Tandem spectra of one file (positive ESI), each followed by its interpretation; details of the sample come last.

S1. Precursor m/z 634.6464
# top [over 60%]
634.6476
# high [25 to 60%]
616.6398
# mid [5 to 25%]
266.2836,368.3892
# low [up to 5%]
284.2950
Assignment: Composition C42H84NO2+; not identified further. Elutes at 9.1 min.
Possible structures for C42H83NO2 [M+H]+ (probability): N-[(E,2S,3R)-3-hydroxyoctadec-4-en-2-yl]tetracosanamide, CCCCCCCCCCCCCC=CC(O)C(C)NC(=O)CCCCCCCCCCCCCCCCCCCCCCC, p=0.30; other, p=0.70
Peaks: 266.2836 C18H36N+; 284.2950 C18H38NO+; 368.3892 C24H50NO+; 616.6398 C42H82NO+ (H2O lost); 634.6476 C42H84NO2+ (precursor)

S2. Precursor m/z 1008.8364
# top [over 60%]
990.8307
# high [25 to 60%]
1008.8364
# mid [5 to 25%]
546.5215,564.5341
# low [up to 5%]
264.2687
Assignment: Likely formula C60H113NO10 ([M+H]+, ion C60H114NO10+). Likely class: Sphingolipids. Elutes at 9.2 min.
Possible structures for C60H113NO10 [M+H]+ (probability): CCCCCCC=CCCCCCCCCCC(=O)OC1C(OCC(NC(=O)C(O)CCCCCCCCCCCCCCCC)C(O)C=CCCCCCCCCCCCCC)OC(CO)C(O)C1O, p=0.50; other, p=0.50
Peaks: 264.2687 C18H34N+; 564.5341 C36H70NO3+; 990.8307 C60H112NO9+ (H2O lost); 1008.8364 C60H114NO10+ (precursor)

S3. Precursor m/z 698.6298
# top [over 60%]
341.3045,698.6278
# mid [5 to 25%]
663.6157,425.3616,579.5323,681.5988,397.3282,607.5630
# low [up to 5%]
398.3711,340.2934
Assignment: Composition C42H84NO6+; not identified further. Likely class: Glycerolipids. Elutes at 9.4 min.
Peaks: 341.3045 C21H41O3+; 425.3616 C26H49O4+; 579.5323 C37H71O4+; 698.6278 C42H84NO6+ (precursor)

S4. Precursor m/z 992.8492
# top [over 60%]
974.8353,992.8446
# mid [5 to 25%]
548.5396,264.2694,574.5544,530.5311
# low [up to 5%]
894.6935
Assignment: Likely formula C60H113NO9 ([M+H]+, ion C60H114NO9+). Likely class: Sphingolipids. Elutes at 9.4 min.
Possible structures for C60H113NO9 [M+H]+ (probability): CCCCCCCCC=CCCCCCCCC(=O)OCC1OC(OCC(NC(=O)CCCCCCCCCCCCCCCCC)C(O)C=CCCCCCCCCCCCCC)C(O)C(O)C1O (in silico), p=0.09; CCCCCCC=CCCCCCCCCCC(=O)OC1C(OCC(NC(=O)CCCCCCCCCCCCCCCCC)C(O)C=CCCCCCCCCCCCCC)OC(CO)C(O)C1O (in silico), p=0.06; other, p=0.85
Peaks: 264.2694 C18H34N+; 548.5396 C36H70NO2+; 574.5544 C38H72NO2+; 974.8353 C60H112NO8+ (H2O lost); 992.8446 C60H114NO9+ (precursor)

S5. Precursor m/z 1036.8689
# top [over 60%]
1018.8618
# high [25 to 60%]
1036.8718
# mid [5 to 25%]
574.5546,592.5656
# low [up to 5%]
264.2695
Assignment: Likely formula C62H117NO10 ([M+H]+, ion C62H118NO10+). Likely class: Sphingolipids. Elutes at 9.5 min.
Possible structures for C62H117NO10 [M+H]+ (probability): CCCCCCC=CCCCCCCCCCC(=O)OC1C(OCC(NC(=O)C(O)CCCCCCCCCCCCCCCCCC)C(O)C=CCCCCCCCCCCCCC)OC(CO)C(O)C1O, p=0.30; CCCCCCC=CCCCCCCCCCC(=O)OC1C(OCC(NC(=O)C(O)CCCCCCCCCCCCCCCCCCCC)C(O)C=CCCCCCCCCCCC)OC(CO)C(O)C1O, p=0.05; other, p=0.65
Peaks: 264.2695 C18H34N+; 574.5546 C38H72NO2+; 592.5656 C38H74NO3+; 1018.8618 C62H116NO9+ (H2O lost); 1036.8718 C62H118NO10+ (precursor)

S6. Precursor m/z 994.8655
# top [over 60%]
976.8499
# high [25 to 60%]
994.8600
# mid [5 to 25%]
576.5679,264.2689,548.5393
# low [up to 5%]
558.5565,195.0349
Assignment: Likely formula C60H115NO9 ([M+H]+, ion C60H116NO9+). Elutes at 9.7 min.
Possible structures for C60H115NO9 [M+H]+ (probability): CCCCCCCCCCCCCC=CC(O)C(COC1OC(CO)C(O)C(O)C1OC(=O)CCCCCCCCCCCCCCC)NC(=O)CCCCCCCCCCCCCCCCCCC (in silico), p=0.17; CCCCCCCCCCCCCC=CC(O)C(COC1OC(COC(=O)CCCCCCCCCCCCCCC)C(O)C(O)C1O)NC(=O)CCCCCCCCCCCCCCCCCCC (in silico), p=0.04; other, p=0.79
Peaks: 264.2689 C18H34N+; 548.5393 C36H70NO2+; 976.8499 C60H114NO8+ (H2O lost); 994.8600 C60H116NO9+ (precursor)

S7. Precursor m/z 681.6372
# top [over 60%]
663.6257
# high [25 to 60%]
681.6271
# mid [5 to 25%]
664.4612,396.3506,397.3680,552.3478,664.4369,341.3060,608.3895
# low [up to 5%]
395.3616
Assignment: Best ion formula, uncertain: C43H85O5+. Elutes at 9.7 min.
Peaks: 341.3060 C21H41O3+; 397.3680 C25H49O3+; 663.6257 C43H83O4+ (H2O lost)

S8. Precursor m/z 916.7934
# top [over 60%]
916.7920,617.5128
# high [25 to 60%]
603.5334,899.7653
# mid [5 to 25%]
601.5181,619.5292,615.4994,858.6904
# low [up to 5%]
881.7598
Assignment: Likely formula C57H102O7 ([M+NH4]+, ion C57H106NO7+). Likely class: Glycerolipids. Elutes at 9.7 min.
Peaks: 601.5181 C39H69O4+; 603.5334 C39H71O4+; 615.4994 C39H67O5+; 617.5128 C39H69O5+; 619.5292 C39H71O5+; 881.7598 C57H101O6+ (H2O + NH3 lost); 916.7920 C57H106NO7+ (precursor)

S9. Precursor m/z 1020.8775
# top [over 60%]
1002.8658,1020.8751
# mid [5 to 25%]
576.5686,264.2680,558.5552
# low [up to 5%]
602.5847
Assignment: Likely formula C62H117NO9 ([M+H]+, ion C62H118NO9+). Likely class: Sphingolipids. Elutes at 9.7 min.
Possible structures for C62H117NO9 [M+H]+ (probability): CCCCCCC=CCCCCCCCCCC(=O)OC1C(OCC(NC(=O)CCCCCCCCCCCCCCCCCCC)C(O)C=CCCCCCCCCCCCCC)OC(CO)C(O)C1O (in silico), p=0.09; CCCCCCCCC=CCCCCCCCC(=O)OCC1OC(OCC(NC(=O)CCCCCCCCCCCCCCCCCCC)C(O)C=CCCCCCCCCCCCCC)C(O)C(O)C1O (in silico), p=0.05; other, p=0.86
Peaks: 264.2680 C18H34N+; 602.5847 C40H76NO2+; 1002.8658 C62H116NO8+ (H2O lost); 1020.8751 C62H118NO9+ (precursor)

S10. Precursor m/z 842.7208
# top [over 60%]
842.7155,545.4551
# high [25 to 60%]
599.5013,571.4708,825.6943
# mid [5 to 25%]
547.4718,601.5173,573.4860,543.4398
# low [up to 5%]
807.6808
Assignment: Lipid: TG 50:5 (C53H92O6, [M+NH4]+). Sum composition; the individual chains are not resolved. Elutes at 9.7 min.
Peaks: 543.4398 C35H59O4+; 545.4551 C35H61O4+; 547.4718 C35H63O4+; 571.4708 C37H63O4+; 573.4860 C37H65O4+; 599.5013 C39H67O4+; 601.5173 C39H69O4+; 825.6943 C53H93O6+ (NH3 lost); 842.7155 C53H96NO6+ (precursor)

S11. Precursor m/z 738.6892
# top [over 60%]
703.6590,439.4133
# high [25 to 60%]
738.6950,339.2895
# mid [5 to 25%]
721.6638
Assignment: Likely formula C46H88O5 ([M+NH4]+, ion C46H92NO5+). Likely class: Glycerolipids. Elutes at 9.8 min.
Peaks: 339.2895 C21H39O3+; 439.4133 C28H55O3+; 703.6590 C46H87O4+ (H2O + NH3 lost); 738.6950 C46H92NO5+ (precursor)

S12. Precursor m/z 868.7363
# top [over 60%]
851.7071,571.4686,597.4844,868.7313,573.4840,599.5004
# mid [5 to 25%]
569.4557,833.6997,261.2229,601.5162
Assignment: Formula only (level 4): ion C55H98NO6+; adduct uncertain. Elutes at 9.9 min.
Peaks: 261.2229 C18H29O+; 569.4557 C37H61O4+; 601.5162 C39H69O4+; 833.6997 C55H93O5+ (H2O + NH3 lost); 868.7313 C55H98NO6+ (precursor)

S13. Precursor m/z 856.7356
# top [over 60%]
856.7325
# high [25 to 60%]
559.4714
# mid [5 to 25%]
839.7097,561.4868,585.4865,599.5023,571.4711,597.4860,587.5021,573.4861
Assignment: Lipid: TG 51:5 (C54H94O6, [M+NH4]+). Only the total of carbons and double bonds is known. Elutes at 9.9 min.
Peaks: 559.4714 C36H63O4+; 561.4868 C36H65O4+; 571.4711 C37H63O4+; 573.4861 C37H65O4+; 585.4865 C38H65O4+; 587.5021 C38H67O4+; 597.4860 C39H65O4+; 599.5023 C39H67O4+; 839.7097 C54H95O6+ (NH3 lost); 856.7325 C54H98NO6+ (precursor)

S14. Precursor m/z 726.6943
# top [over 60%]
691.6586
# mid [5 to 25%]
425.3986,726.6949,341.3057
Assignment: Best ion formula, uncertain: C45H92NO5+. Elutes at 10.0 min.
Peaks: 341.3057 C21H41O3+; 425.3986 C27H53O3+; 691.6586 C45H87O4+ (H2O + NH3 lost); 726.6949 C45H92NO5+ (precursor)

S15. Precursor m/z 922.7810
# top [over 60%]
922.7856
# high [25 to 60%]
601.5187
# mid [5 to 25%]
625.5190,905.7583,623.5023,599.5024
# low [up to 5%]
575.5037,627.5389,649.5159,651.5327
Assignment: Lipid: TG 56:7 (C59H100O6, [M+NH4]+). Sum composition; the individual chains are not resolved. Elutes at 10.2 min.
Peaks: 575.5037 C37H67O4+; 599.5024 C39H67O4+; 601.5187 C39H69O4+; 623.5023 C41H67O4+; 625.5190 C41H69O4+; 627.5389 C41H71O4+; 651.5327 C43H71O4+; 905.7583 C59H101O6+ (NH3 lost); 922.7856 C59H104NO6+ (precursor)

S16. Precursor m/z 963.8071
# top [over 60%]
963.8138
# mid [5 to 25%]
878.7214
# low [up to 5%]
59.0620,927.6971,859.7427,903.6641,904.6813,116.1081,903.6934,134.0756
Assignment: Composition C61H107N2O6+; not identified further. This ion alone may not settle the call. Elutes at 10.2 min.
Peaks: 116.1081 C6H14NO+; 859.7427 C60H95N2O+; 878.7214 C56H96NO6+ (C5H11N lost); 963.8138 C61H107N2O6+ (precursor)

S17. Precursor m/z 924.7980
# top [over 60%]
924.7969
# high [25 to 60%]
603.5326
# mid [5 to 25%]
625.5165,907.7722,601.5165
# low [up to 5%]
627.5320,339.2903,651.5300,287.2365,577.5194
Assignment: Lipid: TG 56:6 (C59H102O6, [M+NH4]+). Elutes at 10.4 min.
Peaks: 287.2365 C20H31O+; 339.2903 C21H39O3+; 577.5194 C37H69O4+; 601.5165 C39H69O4+; 603.5326 C39H71O4+; 625.5165 C41H69O4+; 627.5320 C41H71O4+; 907.7722 C59H103O6+ (NH3 lost); 924.7969 C59H106NO6+ (precursor)

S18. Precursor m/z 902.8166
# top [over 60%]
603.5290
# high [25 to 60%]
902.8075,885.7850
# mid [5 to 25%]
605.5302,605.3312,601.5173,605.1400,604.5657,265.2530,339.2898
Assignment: Level 4: C57H108NO6+. Elutes at 10.6 min.
Peaks: 265.2530 C18H33O+; 339.2898 C21H39O3+; 601.5173 C39H69O4+; 604.5657 C39H74NO3+

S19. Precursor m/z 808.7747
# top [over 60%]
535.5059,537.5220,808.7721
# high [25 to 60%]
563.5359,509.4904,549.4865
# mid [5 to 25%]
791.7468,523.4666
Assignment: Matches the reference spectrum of TG O-48:1: C51H98O5, ion [M+NH4]+. Only the total of carbons and double bonds is known. Class: ether triacylglycerol. Elutes at 10.8 min.
Peaks: 537.5220 C35H69O3+; 808.7721 C51H102NO5+ (precursor)

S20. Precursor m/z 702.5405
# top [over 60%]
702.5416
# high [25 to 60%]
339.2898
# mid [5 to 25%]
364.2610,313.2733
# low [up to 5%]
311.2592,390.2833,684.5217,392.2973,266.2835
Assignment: Likely formula C39H76NO7P ([M+H]+, ion C39H77NO7P+). Likely class: Glycerophospholipids. Elutes at 10.8 min.
Peaks: 311.2592 C19H35O3+; 313.2733 C19H37O3+; 339.2898 C21H39O3+; 364.2610 C18H39NO4P+; 702.5416 C39H77NO7P+ (precursor)

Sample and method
Sample origin: Mus musculus
Sample: method: QTOF positive mode; strain: BTBR; material: sciatic nerve; treatment: high-fat diet (54% kcal lard); time: 36 weeks of age; genotype: ob/+ heterozygote
Data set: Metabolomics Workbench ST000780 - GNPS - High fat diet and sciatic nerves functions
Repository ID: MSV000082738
